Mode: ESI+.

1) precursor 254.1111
155.0428	100 = C4H8N2NaO3+
254.1112	100 = precursor
195.1127	11
208.0965	7
148.0757	4
110.0711	4 = C5H8N3+
140.0688	4
84.0808	4
173.0577	3
72.0811	2
123.0553	2
70.0655	2
188.9239	2
120.9662	2
156.0462	2
194.1292	1
84.9599	1
120.0808	1
132.9695	1
80.9479	1
137.0456	1
Best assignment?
C9H17N3NaO4+; most likely C9H17N3O4 as [M+Na]+. No structure assigned. Class: Carboxylic acids and derivatives. Confidence 0.96. tR 0.4 min.
Candidates for C9H17N3O4 [M+Na]+, with the chance of each: Gly-Gly-Val, CC(C)C(NC(=O)CNC(=O)CN)C(=O)O (0.08) | Asn-Val, CC(C)C(NC(=O)C(N)CC(N)=O)C(=O)O (0.03) | something else (0.89)

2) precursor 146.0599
118.0651	100 = C8H8N+
146.0600	36 = precursor
122.0192	24
123.9644	15
121.9661	12
128.9508	7
91.0543	5 = C7H7+
119.0685	4
64.9277	3
62.9295	3
124.0150	2
105.9539	2
117.0574	1
97.0074	1
103.9555	1
55.9349	1
88.9685	1
84.9598	1
104.0085	1
78.9973	1
Which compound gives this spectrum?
The ion is C9H8NO+. Confidence 1.00. tR 1.0 min.

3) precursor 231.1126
231.1128	100 = precursor
213.1021	81 = C13H13N2O+
202.0862	13 = C12H12NO2+
160.0755	7 = C10H10NO+
84.9596	4
214.1058	4
208.9553	3
144.0810	3
172.9428	2
217.9531	2
196.0757	2
68.8839	1
Which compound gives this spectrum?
C13H15N2O2+; most likely C13H14N2O2 as [M+H]+. No structure assigned. Confidence 0.79. tR 1.8 min.

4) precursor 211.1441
211.1441	100 = precursor
148.1120	97 = C10H14N+
84.0809	84 = C5H10N+
82.0653	38 = C5H8N+
130.0864	34 = C6H12NO2+
70.0655	27 = C4H8N+
166.1228	26 = C10H16NO+
96.0808	25 = C6H10N+
113.9638	16
193.9302	16
171.0991	13
116.0708	13 = C5H10NO2+
188.9234	13
128.9508	10
149.1150	6
131.9746	5
170.9138	5
94.0652	3
88.9526	3
84.9597	3
147.9444	3
187.9175	3
What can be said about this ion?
The ion is C11H19N2O2+. Confidence 1.00. tR 1.9 min.

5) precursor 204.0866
126.0549	100 = C6H8NO2+
84.0445	58 = C4H6NO+
144.0656	56 = C6H10NO3+
138.0550	49 = C7H8NO2+
139.9822	28
98.0600	19 = C5H8NO+
96.0444	14 = C5H6NO+
97.0286	12 = C5H5O2+
60.0449	11 = C2H6NO+
186.0764	10 = C8H12NO4+
108.0443	7 = C6H6NO+
121.9581	4
168.0656	4
127.0394	4
137.0956	3
204.0869	3 = precursor
84.9600	3
188.0702	3
109.0281	3
70.0654	2
162.0541	2
67.0546	2
Best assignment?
The ion is C8H14NO5+. Class: Organooxygen compounds. Confidence 1.00. tR 2.1 min.

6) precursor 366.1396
138.0549	100 = C7H8NO2+
186.0759	93 = C8H12NO4+
126.0549	90 = C6H8NO2+
144.0654	72 = C6H10NO3+
204.0867	59 = C8H14NO5+
60.0448	26 = C2H6NO+
168.0655	25 = C8H10NO3+
84.0446	25 = C4H6NO+
366.1394	9 = precursor
61.0289	7 = C2H5O2+
98.0600	6 = C5H8NO+
85.0286	5 = C4H5O2+
91.0392	5 = C3H7O3+
196.0770	4
97.0282	4 = C5H5O2+
68.9464	4
What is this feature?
The ion is C14H24NO10+. Class: Organooxygen compounds. Confidence 1.00. tR 2.1 min.

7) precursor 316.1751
102.0914	100 = C5H12NO+
316.1748	29 = precursor
198.1491	25 = C11H20NO2+
123.1167	25 = C9H15+
100.0757	20 = C5H10NO+
116.0708	14 = C5H10NO2+
56.0500	6 = C3H6N+
81.0698	4 = C6H9+
62.0607	3
103.0944	3
115.0389	3
52.9102	2
Identity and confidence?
The ion is C15H26NO6+. Confidence 0.97. tR 2.3 min.

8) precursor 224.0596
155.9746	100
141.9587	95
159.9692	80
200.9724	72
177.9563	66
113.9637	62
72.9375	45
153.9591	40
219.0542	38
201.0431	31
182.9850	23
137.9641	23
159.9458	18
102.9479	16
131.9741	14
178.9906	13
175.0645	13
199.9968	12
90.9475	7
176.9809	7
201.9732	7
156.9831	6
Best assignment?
No confident match or formula. tR 2.3 min.

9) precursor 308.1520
169.1222	100 = C10H17O2+
133.1012	58 = C10H13+
85.0649	55 = C5H9O+
151.1118	48 = C10H15O+
71.0494	47 = C4H7O+
84.0445	30 = C4H6NO+
130.0501	21 = C5H8NO3+
109.1013	20 = C8H13+
291.1256	19 = C13H23O5S+
308.1524	17 = precursor
81.0701	12 = C6H9+
76.0220	11 = C2H6NS+
67.0545	11 = C5H7+
91.0544	11 = C7H7+
107.0854	10 = C8H11+
123.1172	8 = C9H15+
162.0218	8 = C5H8NO3S+
122.0270	5 = C3H8NO2S+
93.0701	4 = C7H9+
138.0219	4 = C3H8NO3S+
76.0396	4 = C2H6NO2+
170.1251	4
What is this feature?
The ion is C13H26NO5S+. Confidence 0.98. tR 2.5 min.

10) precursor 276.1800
106.0863	100 = C4H12NO2+
88.0758	73 = C4H10NO+
258.1696	31 = C13H24NO4+
215.1278	29 = C11H19O4+
276.1806	18 = precursor
240.1590	11 = C13H22NO3+
70.0654	10 = C4H8N+
97.1012	6 = C7H13+
125.0958	4 = C8H13O+
113.9639	3
259.1726	3
216.1318	2
229.9287	1
213.0429	1
99.9870	1
83.0856	1
189.1123	1
Annotation?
C13H26NO5+; most likely C13H25NO5 as [M+H]+. No structure assigned. Confidence 1.00. tR 2.7 min.
Candidates for C13H25NO5 [M+H]+, with the chance of each: O=C(O)CCCCCCCC(=O)OCCNCCO (in silico) (0.19) | O=C(O)CCCCCCCC(=O)N(CCO)CCO (in silico) (0.05) | something else (0.76)

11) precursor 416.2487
117.0546	100 = C5H9O3+
89.0599	46 = C4H9O2+
133.0859	37 = C6H13O3+
59.0496	27 = C3H7O+
86.0963	21
87.0440	9 = C4H7O2+
103.0755	8 = C5H11O2+
161.0799	7 = C7H13O4+
72.0809	6
177.1124	5 = C8H17O4+
216.1222	5 = C10H18NO4+
93.9764	5
85.9042	4
Best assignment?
The ion is C17H38NO10+. Confidence 0.99. tR 2.9 min.

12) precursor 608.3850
89.0597	100 = C4H9O2+
133.0858	58 = C6H13O3+
177.1121	14 = C8H17O4+
87.0441	13 = C4H7O2+
70.0654	8
136.0757	4
131.0701	4
182.0810	3
130.0862	2
175.0962	2
221.1385	2
73.0650	2
165.0547	2
90.0631	2
134.0891	1
591.3566	1
239.1031	1
117.0911	1
107.0703	1
193.0959	1
84.0446	1
What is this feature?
The ion is C26H58NO14+. Class: Organooxygen compounds. Confidence 0.99. tR 3.0 min.

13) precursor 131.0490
103.0542	100 = C8H7+
87.0041	45
131.0491	39 = precursor
113.9637	26
72.9374	17
77.9989	11
88.0043	9
90.9477	8
104.0575	5
110.0200	4
94.0118	4
96.0093	3
97.0094	3
88.0231	3
86.0965	2
99.0136	1
115.9639	1
111.0202	1
108.9581	1
85.0068	1
Annotation?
The ion is C9H7O+. Confidence 0.92. tR 3.1 min.
Candidates, with the chance of each: Cinnamic acid, O=C(O)C=Cc1ccccc1 as [M+H-H2O]+ (0.22) | Indenone, O=C1C=Cc2ccccc21 as [M+H]+ (0.04) | something else (0.74)

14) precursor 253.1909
70.0655	100 = C4H8N+
138.1277	88 = C9H16N+
116.0706	60 = C5H10NO2+
253.1917	49 = precursor
190.1590	25 = C13H20N+
68.0499	8 = C4H6N+
218.1544	7 = C14H20NO+
236.1651	5 = C14H22NO2+
139.1316	3
81.0700	2
95.0855	2
121.1015	2
235.1326	2
193.1226	1
208.9835	1
109.1012	1
93.0697	1
151.1101	1
208.1691	1
137.0966	1
71.0688	1
161.1316	1
Annotation?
Best ion formula, uncertain: C14H25N2O2+. Class: Carboxylic acids and derivatives. Confidence 0.74. tR 3.9 min.

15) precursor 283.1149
283.1151	100 = precursor
211.0574	46 = C8H12NaO5+
95.0493	11 = C6H7O+
81.0701	11 = C6H9+
89.0597	11 = C4H9O2+
138.9998	6 = C4H4NaO4+
83.0858	4 = C6H11+
95.0854	4 = C7H11+
265.1799	4
67.0547	3 = C5H7+
133.0858	3 = C6H13O3+
123.1167	3 = C9H15+
121.1012	3 = C9H13+
247.2420	3
119.0493	3 = C8H7O+
111.0801	3 = C7H11O+
133.1001	3
97.0650	3 = C6H9O+
135.1167	3 = C10H15+
85.0650	2 = C5H9O+
57.0703	2 = C4H9+
69.0702	2 = C5H9+
What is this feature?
C12H20NaO6+; most likely C12H20O6 as [M+Na]+. No structure assigned. Confidence 0.93. tR 4.0 min.

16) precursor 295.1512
295.1515	100 = precursor
109.1011	27 = C8H13+
95.0855	24 = C7H11+
81.0699	16 = C6H9+
67.0547	10 = C5H7+
277.2147	10
121.1017	10 = C9H13+
133.1008	8 = C10H13+
107.0855	7 = C8H11+
111.0801	7 = C7H11O+
84.9598	6
262.1812	6
93.0701	6 = C7H9+
259.2092	5
97.0648	5 = C6H9O+
188.0923	4
71.0495	4 = C4H7O+
152.9483	4
83.0861	4 = C6H11+
57.0703	4 = C4H9+
50.0594	4
Which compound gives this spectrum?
The ion is C14H24NaO5+. This ion alone may not settle the call. Confidence 0.96. tR 4.3 min.

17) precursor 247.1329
247.1328	100 = precursor
125.0961	16 = C8H13O+
207.1356	9
229.1248	8
81.0701	8 = C6H9+
142.1589	7
124.0869	6
88.0758	6
201.1270	5 = C14H17O+
87.0264	5
69.0337	4 = C4H5O+
182.9555	4
67.0546	3 = C5H7+
159.1168	2 = C12H15+
106.0862	2
200.1473	2
177.0549	2 = C10H9O3+
55.0548	2 = C4H7+
161.0963	2 = C11H13O+
107.0858	2 = C8H11+
228.2314	2
83.0493	2 = C5H7O+
Identity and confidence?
The ion is C15H19O3+. Confidence 0.97. tR 4.3 min.

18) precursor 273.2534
212.2009	100 = C13H26NO+
273.2536	14 = precursor
213.2047	4
208.9562	3
155.1435	3
232.9290	2
155.9747	2
81.0701	2
95.0857	2
129.0864	2
Which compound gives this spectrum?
The ion is C15H33N2O2+. Confidence 0.97. tR 4.3 min.

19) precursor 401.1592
119.0492	100 = C8H7O+
105.0698	30 = C8H9+
69.0339	3
111.0441	2
362.9360	2
356.3185	2
351.7951	2
129.0542	2
51.9367	1
What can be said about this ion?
C22H25O7+; most likely C22H24O7 as [M+H]+. No structure assigned. Confidence 0.93. tR 4.6 min.

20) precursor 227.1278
163.1117	100 = C11H15O+
95.0855	88 = C7H11+
227.1278	83 = precursor
135.1168	77 = C10H15+
81.0701	58 = C6H9+
107.0854	56 = C8H11+
83.0856	53 = C6H11+
121.1014	43 = C9H13+
67.0545	41 = C5H7+
93.0698	38 = C7H9+
69.0702	38 = C5H9+
55.0547	35 = C4H7+
57.0703	35 = C4H9+
145.1013	33
84.9597	33
97.1012	31 = C7H13+
97.0647	25 = C6H9O+
109.1013	24 = C8H13+
79.0545	22 = C6H7+
181.1220	22 = C11H17O2+
163.1484	22
105.0697	16 = C8H9+
Annotation?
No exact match. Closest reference: Dodecanedioic acid, O=C(O)CCCCCCCCCCC(=O)O ([M+H-H2O]+ 213.1485), shifted by +13.9793 (+O -H2). That gives C12H19O4+. The link is tentative. tR 4.9 min.

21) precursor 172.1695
172.1696	100 = precursor
88.0758	25 = C4H10NO+
102.0914	13 = C5H12NO+
148.9773	9
150.0142	8
57.0704	7 = C4H9+
74.0603	6 = C3H8NO+
130.9665	6
122.0193	6
89.9399	4
89.0710	3
116.1070	3 = C6H14NO+
149.9405	3
132.0037	3
71.0858	3 = C5H11+
107.9504	2
131.9299	2
72.0447	2 = C3H6NO+
125.9609	2
69.0702	1 = C5H9+
90.9032	1
85.1013	1 = C6H13+
Best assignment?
C10H22NO+; most likely C10H21NO as [M+H]+. No structure assigned. Confidence 0.99. tR 5.1 min.
Candidates for C10H21NO [M+H]+, with the chance of each: Decanamide, CCCCCCCCCC(N)=O (0.48) | something else (0.52)

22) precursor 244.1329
188.0705	100 = C11H10NO2+
69.0702	57 = C5H9+
160.0755	26 = C10H10NO+
244.1332	11 = precursor
130.0651	10 = C9H8N+
176.0707	8 = C10H10NO2+
57.0705	5 = C4H9+
202.2163	5
142.0648	4
81.0702	3
71.0859	3
198.1277	3
58.0655	3
93.0699	3
109.1014	3
180.8348	3
171.0363	3
59.9134	2
105.9856	2
221.2819	2
Annotation?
The ion is C15H18NO2+. Confidence 1.00. tR 5.1 min.

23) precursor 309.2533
194.1903	100 = C13H24N+
70.0654	76 = C4H8N+
309.2524	62 = precursor
116.0706	55 = C5H10NO2+
246.2216	27 = C17H28N+
274.2163	9 = C18H28NO+
68.0497	8 = C4H6N+
292.2275	6 = C18H30NO2+
291.1942	5
195.1942	5
57.0703	4 = C4H9+
93.0700	4
109.1014	2
95.0855	2
71.0858	2
291.2440	2
81.0701	2
67.0545	2
95.0492	2
247.2255	2
177.0914	2
107.0858	2
Annotation?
Best ion formula, uncertain: C18H33N2O2+. Confidence 0.88. tR 5.3 min.

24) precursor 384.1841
270.1523	100 = C14H24NO2S+
181.0496	38 = C9H9O4+
163.0757	37 = C10H11O2+
133.0320	31 = C5H9O2S+
207.0648	25 = C11H11O4+
87.0442	24 = C4H7O2+
161.0600	23 = C10H9O2+
119.0490	14 = C8H7O+
235.0607	14 = C12H11O5+
115.0392	14 = C5H7O3+
338.1790	13 = C18H28NO3S+
153.0544	13 = C8H9O3+
366.1725	12 = C19H28NO4S+
209.0807	11 = C11H13O4+
176.1437	10 = C12H18N+
69.0340	8 = C4H5O+
182.0532	8
135.0807	8 = C9H11O+
111.0437	7 = C6H7O2+
271.1542	6
137.0955	6 = C9H13O+
What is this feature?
Best formula C19H29NO5S as [M+H]+; not identified further. tR 5.4 min.

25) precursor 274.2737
274.2739	100 = precursor
88.0759	10
210.9499	8
256.2632	6 = C16H34NO+
147.0805	6
106.0863	5
71.0858	4 = C5H11+
84.9598	4
257.1894	2
228.9612	2
102.0913	2
70.0655	2
57.0704	2 = C4H9+
119.0855	2
161.0961	1
113.0967	1 = C7H13O+
145.1011	1
238.0392	1
85.1009	1 = C6H13+
95.0860	1 = C7H11+
192.9386	1
155.9745	1
Annotation?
The ion is C16H36NO2+. Confidence 1.00. tR 5.5 min.

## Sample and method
Sample origin: Mus musculus
MS platform: Q Exactive
Material: serum
Method: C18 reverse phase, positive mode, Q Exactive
Strain: C57BL/6N
Extract: methanol-water (4:1)
Treatment: sleep deprivation
Dataset: ONR Primary - plasma
Tags: sleep, GNPS, plasma, metabolomics
MassIVE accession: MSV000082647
